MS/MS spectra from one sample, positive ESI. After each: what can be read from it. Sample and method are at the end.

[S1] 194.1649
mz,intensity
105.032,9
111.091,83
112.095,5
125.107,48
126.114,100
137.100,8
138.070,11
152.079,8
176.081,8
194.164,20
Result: The ion is C11H20N3+. Eluted at 1.4 min.
Annotated peaks: m/z 111.091 C6H11N2+ (loss of C5H9N); m/z 125.107 C7H13N2+ (loss of C4H7N); m/z 194.164 precursor

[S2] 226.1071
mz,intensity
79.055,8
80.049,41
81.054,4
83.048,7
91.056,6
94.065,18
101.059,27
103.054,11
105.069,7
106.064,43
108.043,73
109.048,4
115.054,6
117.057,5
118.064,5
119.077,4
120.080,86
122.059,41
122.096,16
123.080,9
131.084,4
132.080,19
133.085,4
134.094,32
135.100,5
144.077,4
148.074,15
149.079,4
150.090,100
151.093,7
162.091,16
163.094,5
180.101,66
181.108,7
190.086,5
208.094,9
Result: C11H16NO4+; most likely C11H15NO4 as [M+H]+. No structure assigned. Eluted at 2.7 min.
Annotated peaks: m/z 80.049 C5H6N+; m/z 83.048 C5H7O+; m/z 94.065 C6H8N+; m/z 101.059 C5H9O2+; m/z 103.054 C8H7+; m/z 105.069 C8H9+; m/z 106.064 C7H8N+; m/z 108.043 C6H6NO+; m/z 115.054 C9H7+; m/z 118.064 C8H8N+; m/z 120.080 C8H10N+; m/z 122.059 C7H8NO+; m/z 122.096 C8H12N+; m/z 131.084 C10H11+ (loss of CH5NO4); m/z 132.080 C9H10N+ (loss of C2H6O4); m/z 150.090 C9H12NO+ (loss of C2H4O3); m/z 162.091 C10H12NO+ (loss of CH2O2 + H2O); m/z 180.101 C10H14NO2+ (loss of CH2O2); m/z 190.086 C11H12NO2+ (loss of 2 H2O)

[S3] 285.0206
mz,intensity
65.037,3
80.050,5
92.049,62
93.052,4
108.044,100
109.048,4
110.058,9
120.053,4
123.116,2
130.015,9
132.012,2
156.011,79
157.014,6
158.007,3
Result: [M+H]+ of Sulfachloropyridazine (C10H9ClN4O2S); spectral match. c1(NS(=O)(=O)c2ccc(N)cc2)ccc(Cl)nn1. Eluted at 2.7 min.
Annotated peaks: m/z 80.050 C5H6N+; m/z 92.049 C6H6N+ (*c1ccc(N)cc1); m/z 108.044 C6H6NO+; m/z 130.015 C4H5ClN3+ (*Nc1ccc(Cl)nn1); m/z 156.011 C6H6NO2S+ (*S(=O)(=O)c1ccc(N)cc1)

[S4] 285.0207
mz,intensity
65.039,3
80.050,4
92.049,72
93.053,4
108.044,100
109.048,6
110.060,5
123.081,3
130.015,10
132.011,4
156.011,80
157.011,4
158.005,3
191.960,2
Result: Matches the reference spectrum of Sulfachloropyridazine. Formula C10H9ClN4O2S, ion [M+H]+, structure Nc1ccc(S(=O)(=O)Nc2ccc(Cl)nn2)cc1. Isomers are not excluded. Class: Benzenoids / Benzene and substituted derivatives. Eluted at 2.8 min.
Annotated peaks: m/z 65.039 C5H5+; m/z 80.050 C5H6N+; m/z 92.049 C6H6N+ (*c1ccc(N)cc1); m/z 108.044 C6H6NO+; m/z 110.060 C6H8NO+; m/z 130.015 C4H5ClN3+ (*Nc1ccc(Cl)nn1); m/z 156.011 C6H6NO2S+ (*S(=O)(=O)c1ccc(N)cc1)

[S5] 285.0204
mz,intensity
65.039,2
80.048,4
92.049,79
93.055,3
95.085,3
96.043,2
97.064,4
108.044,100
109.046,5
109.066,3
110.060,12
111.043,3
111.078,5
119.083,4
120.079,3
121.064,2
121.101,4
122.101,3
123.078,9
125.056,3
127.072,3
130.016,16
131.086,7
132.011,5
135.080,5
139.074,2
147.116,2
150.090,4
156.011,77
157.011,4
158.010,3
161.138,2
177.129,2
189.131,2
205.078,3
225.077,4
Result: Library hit: Sulfachloropyridazine; C10H9ClN4O2S; [M+H]+; Nc1ccc(S(=O)(=O)Nc2ccc(Cl)nn2)cc1. Eluted at 2.8 min.
Annotated peaks: m/z 65.039 C5H5+; m/z 80.048 C5H6N+; m/z 92.049 C6H6N+ (*c1ccc(N)cc1); m/z 108.044 C6H6NO+; m/z 110.060 C6H8NO+; m/z 130.016 C4H5ClN3+ (*Nc1ccc(Cl)nn1); m/z 156.011 C6H6NO2S+ (*S(=O)(=O)c1ccc(N)cc1)

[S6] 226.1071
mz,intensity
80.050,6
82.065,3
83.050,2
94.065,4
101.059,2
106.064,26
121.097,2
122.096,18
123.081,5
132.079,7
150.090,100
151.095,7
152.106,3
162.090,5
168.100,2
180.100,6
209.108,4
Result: C11H16NO4+; most likely C11H15NO4 as [M+H]+. No structure assigned. Eluted at 2.9 min.
Ranked candidates for C11H15NO4 [M+H]+: O=C(O)CCCCn1cccc1C(=O)CO (in silico): 0.13; something else: 0.87
Annotated peaks: m/z 80.050 C5H6N+; m/z 106.064 C7H8N+; m/z 122.096 C8H12N+; m/z 132.079 C9H10N+ (loss of C2H6O4); m/z 150.090 C9H12NO+ (loss of C2H4O3); m/z 162.090 C10H12NO+ (loss of CH2O2 + H2O); m/z 180.100 C10H14NO2+ (loss of CH2O2)

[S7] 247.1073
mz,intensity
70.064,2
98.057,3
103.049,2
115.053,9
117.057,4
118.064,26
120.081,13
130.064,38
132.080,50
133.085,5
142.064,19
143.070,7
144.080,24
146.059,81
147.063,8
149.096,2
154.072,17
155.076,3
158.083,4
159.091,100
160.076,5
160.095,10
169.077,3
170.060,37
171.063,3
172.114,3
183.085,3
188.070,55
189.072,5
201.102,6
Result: Putatively N-Acetyltryptophan (C13H14N2O3, [M+H]+): CC(=O)NC(Cc1c[nH]c2ccccc12)C(=O)O. Eluted at 2.9 min.
Annotated peaks: m/z 103.049 C3H7N2O2+; m/z 115.053 C9H7+; m/z 118.064 C8H8N+ (*c1c[nH]c2ccccc12); m/z 132.080 C9H10N+ (*Cc1c[nH]c2ccccc12); m/z 142.064 C10H8N+; m/z 144.080 C10H10N+; m/z 146.059 C9H8NO+; m/z 159.091 C10H11N2+ tryptophan immonium; m/z 160.076 C10H10NO+ (loss of C3H5NO2); m/z 170.060 C11H8NO+ (loss of C2H7NO2); m/z 188.070 C11H10NO2+ (*C(Cc1c[nH]c2ccccc12)C(=O)O); m/z 201.102 C12H13N2O+ (loss of CH2O2)

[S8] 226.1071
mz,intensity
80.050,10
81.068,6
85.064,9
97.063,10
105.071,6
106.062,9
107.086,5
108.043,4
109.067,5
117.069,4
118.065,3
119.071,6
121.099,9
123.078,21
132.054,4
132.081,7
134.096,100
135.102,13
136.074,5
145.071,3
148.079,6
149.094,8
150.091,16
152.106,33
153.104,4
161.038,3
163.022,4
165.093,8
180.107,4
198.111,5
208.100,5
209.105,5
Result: C11H16NO4+; most likely C11H15NO4 as [M+H]+. No structure assigned. Eluted at 2.9 min.
Annotated peaks: m/z 80.050 C5H6N+; m/z 85.064 C5H9O+; m/z 105.071 C8H9+; m/z 107.086 C8H11+; m/z 108.043 C6H6NO+; m/z 119.071 C5H11O3+; m/z 132.081 C9H10N+ (loss of C2H6O4); m/z 134.096 C9H12N+ (loss of C2H4O4); m/z 136.074 C8H10NO+ (loss of C3H6O3); m/z 150.091 C9H12NO+ (loss of C2H4O3); m/z 152.106 C9H14NO+ (loss of C2H2O3); m/z 198.111 C10H16NO3+ (loss of CO)

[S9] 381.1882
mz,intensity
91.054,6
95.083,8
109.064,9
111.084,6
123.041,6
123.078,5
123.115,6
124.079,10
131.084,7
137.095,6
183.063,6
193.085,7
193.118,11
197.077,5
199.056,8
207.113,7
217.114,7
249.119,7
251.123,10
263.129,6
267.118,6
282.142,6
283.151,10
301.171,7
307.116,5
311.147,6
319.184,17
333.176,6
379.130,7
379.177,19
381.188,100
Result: Not annotated. Eluted at 3.4 min.

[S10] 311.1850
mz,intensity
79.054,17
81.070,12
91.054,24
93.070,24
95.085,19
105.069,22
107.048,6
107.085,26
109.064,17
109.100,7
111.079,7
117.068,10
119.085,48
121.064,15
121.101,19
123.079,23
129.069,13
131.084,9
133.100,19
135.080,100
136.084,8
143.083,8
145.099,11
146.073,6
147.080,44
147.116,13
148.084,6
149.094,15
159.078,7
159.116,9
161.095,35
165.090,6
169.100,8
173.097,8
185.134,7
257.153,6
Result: The ion is C17H27O5+. Eluted at 3.6 min.
Annotated peaks: m/z 79.054 C6H7+; m/z 81.070 C6H9+; m/z 91.054 C7H7+; m/z 93.070 C7H9+; m/z 95.085 C7H11+; m/z 105.069 C8H9+; m/z 107.048 C7H7O+; m/z 107.085 C8H11+; m/z 109.064 C7H9O+; m/z 109.100 C8H13+; m/z 111.079 C7H11O+; m/z 117.068 C9H9+; m/z 119.085 C9H11+; m/z 121.064 C8H9O+; m/z 121.101 C9H13+; m/z 129.069 C10H9+; m/z 131.084 C10H11+; m/z 133.100 C10H13+; m/z 135.080 C9H11O+; m/z 147.080 C10H11O+; m/z 147.116 C11H15+; m/z 159.116 C12H15+; m/z 161.095 C11H13O+; m/z 165.090 C10H13O2+; m/z 169.100 C13H13+; m/z 257.153 C17H21O2+ (loss of 3 H2O)

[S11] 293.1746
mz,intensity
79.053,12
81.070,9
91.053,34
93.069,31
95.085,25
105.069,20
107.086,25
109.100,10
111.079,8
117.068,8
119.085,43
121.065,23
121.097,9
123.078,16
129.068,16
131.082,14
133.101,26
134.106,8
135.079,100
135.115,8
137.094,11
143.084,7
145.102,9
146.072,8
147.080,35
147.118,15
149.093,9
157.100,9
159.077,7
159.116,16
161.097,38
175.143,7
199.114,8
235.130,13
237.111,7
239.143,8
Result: The ion is C17H25O4+. Eluted at 3.6 min.
Annotated peaks: m/z 79.053 C6H7+; m/z 81.070 C6H9+; m/z 91.053 C7H7+; m/z 93.069 C7H9+; m/z 95.085 C7H11+; m/z 105.069 C8H9+; m/z 107.086 C8H11+; m/z 111.079 C7H11O+; m/z 119.085 C9H11+; m/z 121.065 C8H9O+; m/z 133.101 C10H13+; m/z 135.079 C9H11O+; m/z 135.115 C10H15+; m/z 143.084 C11H11+; m/z 145.102 C11H13+; m/z 147.080 C10H11O+; m/z 157.100 C12H13+; m/z 159.116 C12H15+; m/z 161.097 C11H13O+; m/z 237.111 C13H17O4+ (loss of C4H8); m/z 239.143 C17H19O+ (loss of 3 H2O)

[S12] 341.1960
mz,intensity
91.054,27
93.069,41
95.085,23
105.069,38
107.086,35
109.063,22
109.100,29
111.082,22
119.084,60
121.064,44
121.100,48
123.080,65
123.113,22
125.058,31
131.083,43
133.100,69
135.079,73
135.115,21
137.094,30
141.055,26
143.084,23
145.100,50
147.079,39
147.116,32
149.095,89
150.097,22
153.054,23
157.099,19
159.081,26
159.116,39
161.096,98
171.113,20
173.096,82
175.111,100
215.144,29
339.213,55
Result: C18H29O6+; most likely C18H28O6 as [M+H]+. No structure assigned. Eluted at 3.7 min.
Annotated peaks: m/z 91.054 C7H7+; m/z 93.069 C7H9+; m/z 95.085 C7H11+; m/z 105.069 C8H9+; m/z 107.086 C8H11+; m/z 109.063 C7H9O+; m/z 109.100 C8H13+; m/z 121.064 C8H9O+; m/z 121.100 C9H13+; m/z 125.058 C7H9O2+; m/z 133.100 C10H13+; m/z 135.079 C9H11O+; m/z 141.055 C7H9O3+; m/z 145.100 C11H13+; m/z 147.116 C11H15+; m/z 149.095 C10H13O+; m/z 153.054 C8H9O3+; m/z 159.081 C11H11O+; m/z 159.116 C12H15+; m/z 161.096 C11H13O+; m/z 173.096 C12H13O+; m/z 175.111 C12H15O+; m/z 215.144 C15H19O+

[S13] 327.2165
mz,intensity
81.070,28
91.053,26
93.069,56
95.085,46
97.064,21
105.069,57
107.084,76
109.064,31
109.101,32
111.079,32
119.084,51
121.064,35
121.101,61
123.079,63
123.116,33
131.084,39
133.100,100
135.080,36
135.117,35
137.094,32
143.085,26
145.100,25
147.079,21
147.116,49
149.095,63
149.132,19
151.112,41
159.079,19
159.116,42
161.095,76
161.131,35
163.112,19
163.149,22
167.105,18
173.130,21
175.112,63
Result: The ion is C18H31O5+. Eluted at 3.9 min.
Annotated peaks: m/z 81.070 C6H9+; m/z 91.053 C7H7+; m/z 93.069 C7H9+; m/z 95.085 C7H11+; m/z 97.064 C6H9O+; m/z 105.069 C8H9+; m/z 107.084 C8H11+; m/z 109.064 C7H9O+; m/z 109.101 C8H13+; m/z 111.079 C7H11O+; m/z 119.084 C9H11+; m/z 121.064 C8H9O+; m/z 121.101 C9H13+; m/z 123.116 C9H15+; m/z 131.084 C10H11+; m/z 133.100 C10H13+; m/z 135.080 C9H11O+; m/z 135.117 C10H15+; m/z 143.085 C11H11+; m/z 145.100 C11H13+; m/z 147.079 C10H11O+; m/z 147.116 C11H15+; m/z 149.095 C10H13O+; m/z 149.132 C11H17+; m/z 151.112 C10H15O+; m/z 159.079 C11H11O+; m/z 159.116 C12H15+; m/z 161.095 C11H13O+; m/z 161.131 C12H17+; m/z 163.112 C11H15O+; m/z 163.149 C12H19+; m/z 167.105 C10H15O2+; m/z 175.112 C12H15O+

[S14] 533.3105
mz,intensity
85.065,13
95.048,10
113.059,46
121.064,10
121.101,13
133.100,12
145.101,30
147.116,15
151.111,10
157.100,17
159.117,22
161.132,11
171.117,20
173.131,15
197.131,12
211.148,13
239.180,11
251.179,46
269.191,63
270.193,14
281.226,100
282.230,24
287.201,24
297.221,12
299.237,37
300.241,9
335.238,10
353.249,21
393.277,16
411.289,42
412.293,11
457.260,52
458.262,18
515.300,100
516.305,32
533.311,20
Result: The ion is C30H45O8+. Eluted at 4.1 min.
Annotated peaks: m/z 85.065 C5H9O+; m/z 95.048 C6H7O+; m/z 113.059 C6H9O2+; m/z 121.064 C8H9O+; m/z 121.101 C9H13+; m/z 133.100 C10H13+; m/z 145.101 C11H13+; m/z 147.116 C11H15+; m/z 151.111 C10H15O+; m/z 157.100 C12H13+; m/z 159.117 C12H15+; m/z 161.132 C12H17+; m/z 171.117 C13H15+; m/z 173.131 C13H17+; m/z 197.131 C15H17+; m/z 211.148 C16H19+; m/z 239.180 C18H23+; m/z 251.179 C19H23+; m/z 269.191 C19H25O+; m/z 281.226 C21H29+; m/z 287.201 C19H27O2+; m/z 297.221 C21H29O+; m/z 299.237 C21H31O+; m/z 335.238 C24H31O+; m/z 353.249 C24H33O2+; m/z 393.277 C27H37O2+; m/z 411.289 C27H39O3+; m/z 457.260 C27H37O6+ (loss of C3H8O2); m/z 515.300 C30H43O7+ (loss of H2O); m/z 533.311 precursor

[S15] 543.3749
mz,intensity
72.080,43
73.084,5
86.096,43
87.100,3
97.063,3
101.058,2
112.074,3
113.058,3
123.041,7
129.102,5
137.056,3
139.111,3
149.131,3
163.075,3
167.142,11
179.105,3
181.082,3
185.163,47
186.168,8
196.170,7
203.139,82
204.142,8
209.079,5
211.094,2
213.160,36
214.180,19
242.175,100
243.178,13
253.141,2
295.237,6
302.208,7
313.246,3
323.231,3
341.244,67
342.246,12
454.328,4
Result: C27H51N4O7+; most likely C27H50N4O7 as [M+H]+. No structure assigned. Eluted at 4.5 min.
Annotated peaks: m/z 72.080 C4H10N+; m/z 86.096 C5H12N+; m/z 129.102 C6H13N2O+; m/z 167.142 C11H19O+; m/z 185.163 C10H21N2O+; m/z 196.170 C12H22NO+; m/z 203.139 C9H19N2O3+; m/z 213.160 C11H21N2O2+; m/z 214.180 C12H24NO2+; m/z 242.175 C13H24NO3+; m/z 295.237 C17H31N2O2+; m/z 341.244 C18H33N2O4+

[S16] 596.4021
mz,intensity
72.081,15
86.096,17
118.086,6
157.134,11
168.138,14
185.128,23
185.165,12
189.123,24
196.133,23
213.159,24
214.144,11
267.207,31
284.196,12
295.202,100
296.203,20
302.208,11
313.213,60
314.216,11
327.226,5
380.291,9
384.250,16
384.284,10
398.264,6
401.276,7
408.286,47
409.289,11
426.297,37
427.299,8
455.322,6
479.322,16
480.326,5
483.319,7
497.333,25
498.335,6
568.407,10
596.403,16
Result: C30H54N5O7+; most likely C30H53N5O7 as [M+H]+. No structure assigned. Likely class: Peptidomimetics. Eluted at 4.7 min.
Ranked candidates for C30H53N5O7 [M+H]+: Isariin B, CCCCCCC1CC(=O)NCC(=O)NC(C(C)C)C(=O)NC(CC(C)C)C(=O)NC(C)C(=O)NC(C(C)C)C(=O)O1: 0.29; CCCCC(C)C1CC(=O)NCC(=O)NC(C(C)C)C(=O)NC(CC(C)C)C(=O)NC(C)C(=O)NC(C(C)C)C(=O)O1: 0.19; something else: 0.52
Annotated peaks: m/z 72.081 C4H10N+; m/z 86.096 C5H12N+; m/z 118.086 C5H12NO2+; m/z 157.134 C8H17N2O+; m/z 168.138 C10H18NO+; m/z 185.128 C9H17N2O2+; m/z 185.165 C10H21N2O+; m/z 189.123 C8H17N2O3+; m/z 196.133 C11H18NO2+; m/z 213.159 C11H21N2O2+; m/z 214.144 C11H20NO3+; m/z 267.207 C15H27N2O2+; m/z 284.196 C14H26N3O3+; m/z 295.202 C16H27N2O3+; m/z 302.208 C14H28N3O4+; m/z 313.213 C16H29N2O4+; m/z 380.291 C21H38N3O3+; m/z 384.250 C19H34N3O5+; m/z 384.284 C20H38N3O4+; m/z 398.264 C20H36N3O5+; m/z 401.276 C19H37N4O5+; m/z 455.322 C23H43N4O5+; m/z 479.322 C25H43N4O5+; m/z 497.333 C25H45N4O6+ (loss of C5H9NO); m/z 568.407 C29H54N5O6+ (loss of CO); m/z 596.403 precursor

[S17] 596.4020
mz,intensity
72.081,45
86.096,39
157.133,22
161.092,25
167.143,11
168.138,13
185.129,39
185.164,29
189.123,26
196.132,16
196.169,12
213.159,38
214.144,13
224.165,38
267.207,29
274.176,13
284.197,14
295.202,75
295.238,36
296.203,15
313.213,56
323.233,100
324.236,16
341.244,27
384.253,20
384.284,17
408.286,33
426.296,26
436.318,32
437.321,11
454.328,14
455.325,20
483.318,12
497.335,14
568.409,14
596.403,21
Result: C30H54N5O7+; most likely C30H53N5O7 as [M+H]+. No structure assigned. Eluted at 4.7 min.
Annotated peaks: m/z 72.081 C4H10N+; m/z 86.096 C5H12N+; m/z 157.133 C8H17N2O+; m/z 161.092 C6H13N2O3+; m/z 167.143 C11H19O+; m/z 168.138 C10H18NO+; m/z 185.129 C9H17N2O2+; m/z 185.164 C10H21N2O+; m/z 189.123 C8H17N2O3+; m/z 196.132 C11H18NO2+; m/z 196.169 C12H22NO+; m/z 213.159 C11H21N2O2+; m/z 214.144 C11H20NO3+; m/z 224.165 C13H22NO2+; m/z 267.207 C15H27N2O2+; m/z 274.176 C12H24N3O4+; m/z 284.197 C14H26N3O3+; m/z 295.202 C16H27N2O3+; m/z 295.238 C17H31N2O2+; m/z 313.213 C16H29N2O4+; m/z 323.233 C18H31N2O3+; m/z 341.244 C18H33N2O4+; m/z 384.253 C21H36O6+•; m/z 384.284 C20H38N3O4+; m/z 408.286 C22H38N3O4+; m/z 426.296 C22H40N3O5+; m/z 568.409 C29H54N5O6+ (loss of CO); m/z 596.403 precursor

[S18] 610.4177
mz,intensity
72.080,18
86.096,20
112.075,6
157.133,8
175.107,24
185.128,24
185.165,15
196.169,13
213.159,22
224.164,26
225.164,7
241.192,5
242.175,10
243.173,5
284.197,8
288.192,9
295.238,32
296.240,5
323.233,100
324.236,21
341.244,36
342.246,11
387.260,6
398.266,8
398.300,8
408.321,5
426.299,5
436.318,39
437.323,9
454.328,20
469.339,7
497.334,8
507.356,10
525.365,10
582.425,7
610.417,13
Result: C31H56N5O7+; most likely C31H55N5O7 as [M+H]+. No structure assigned. Likely class: Peptidomimetics. Eluted at 4.9 min.
Annotated peaks: m/z 72.080 C4H10N+; m/z 86.096 C5H12N+; m/z 112.075 C6H10NO+; m/z 157.133 C8H17N2O+; m/z 175.107 C7H15N2O3+; m/z 185.128 C9H17N2O2+; m/z 185.165 C10H21N2O+; m/z 196.169 C12H22NO+; m/z 213.159 C11H21N2O2+; m/z 224.164 C13H22NO2+; m/z 225.164 C17H21+; m/z 241.192 C13H25N2O2+; m/z 242.175 C13H24NO3+; m/z 284.197 C14H26N3O3+; m/z 288.192 C13H26N3O4+; m/z 295.238 C17H31N2O2+; m/z 323.233 C18H31N2O3+; m/z 341.244 C18H33N2O4+; m/z 387.260 C18H35N4O5+; m/z 398.266 C20H36N3O5+; m/z 398.300 C21H40N3O4+; m/z 408.321 C23H42N3O3+; m/z 525.365 C27H49N4O6+ (loss of C4H7NO); m/z 582.425 C30H56N5O6+ (loss of CO); m/z 610.417 precursor

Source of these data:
Organism: Stachybotrys chartarum
Acquired on: impact HD
Preparation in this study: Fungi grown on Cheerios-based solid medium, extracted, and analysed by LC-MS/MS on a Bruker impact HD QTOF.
Material: fungal culture extract
Medium: Cheerios-based medium
Data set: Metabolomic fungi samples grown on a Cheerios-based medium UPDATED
